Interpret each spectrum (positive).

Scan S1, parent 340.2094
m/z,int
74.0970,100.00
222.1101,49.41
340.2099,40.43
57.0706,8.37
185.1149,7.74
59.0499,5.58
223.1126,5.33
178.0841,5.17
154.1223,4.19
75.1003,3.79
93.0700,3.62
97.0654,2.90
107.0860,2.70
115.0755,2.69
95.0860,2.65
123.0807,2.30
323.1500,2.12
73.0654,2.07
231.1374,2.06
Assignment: Unassigned. RT 257 s.

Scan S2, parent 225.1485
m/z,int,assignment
225.1482,100.00,precursor
95.0860,83.45,C7H11+
81.0704,72.36,C6H9+
109.1014,48.44,C8H13+
107.0859,43.87,C8H11+
67.0549,39.33,C5H7+
121.1013,38.40,C9H13+
71.0497,36.08,C4H7O+
147.1169,34.96,C11H15+ (loss of C2H6O3)
69.0705,34.72,C5H9+
210.1853,31.01,
93.0704,30.74,C7H9+
165.1275,29.37,C11H17O+ (loss of C2H4O2)
97.0651,27.88,C6H9O+
149.1327,27.56,
85.0654,26.66,C5H9O+
79.0547,25.02,C6H7+
123.0807,24.71,C8H11O+
57.0706,24.06,C4H9+
105.0701,24.06,C8H9+
83.0862,23.80,C6H11+
149.0966,22.12,
Assignment: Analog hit: Jasmonic acid | CCC=CCC1C(=O)CCC1CC(=O)O | [M+H]+ | delta +14.0157 | +CH2. (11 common, 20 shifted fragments) That gives C13H20O3 ([M+H]+). The scaffold is a hypothesis. RT 259 s.

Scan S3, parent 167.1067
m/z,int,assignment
123.1169,100.00,C9H15+ (loss of CO2)
81.0704,95.41,C6H9+ (loss of C4H6O2)
67.0549,52.49,C5H7+
84.9602,50.88,
167.1065,43.26,precursor
93.0703,34.59,C7H9+ (loss of C3H6O2)
57.0342,33.47,C3H5O+
71.0134,31.20,C3H3O2+ (loss of C7H12)
121.1013,30.52,C9H13+ (loss of CH2O2)
79.0548,29.05,C6H7+ (loss of C4H8O2)
107.0858,28.74,C8H11+ (loss of C2H4O2)
95.0860,16.39,C7H11+ (loss of C3H4O2)
83.0497,14.06,C5H7O+ (loss of C5H8O)
131.0854,13.59,C10H11+ (loss of 2 H2O)
116.9665,13.48,
149.0961,13.40,C10H13O+ (loss of H2O)
81.0339,13.00,C5H5O+ (loss of C5H10O)
139.9823,11.15,
109.0651,9.99,C7H9O+ (loss of C3H6O)
123.0806,8.91,C8H11O+ (loss of C2H4O)
109.1013,8.38,C8H13+ (loss of C2H2O2)
55.0549,8.24,C4H7+
Assignment: Composition C10H15O2+; not identified further. RT 259 s.

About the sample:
Source given for the study: environmental samples
Mass spectrometer: Q Exactive HF
Study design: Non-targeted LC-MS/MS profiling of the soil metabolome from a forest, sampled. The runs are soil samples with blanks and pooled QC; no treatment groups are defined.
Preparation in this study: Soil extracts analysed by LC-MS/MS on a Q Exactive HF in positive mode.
Material: forest soil
Setting: forest
Method: positive mode LC-MS/MS, Q Exactive HF
Dataset: Tuebingen Forest Soil Meta-Metabolome
Accession: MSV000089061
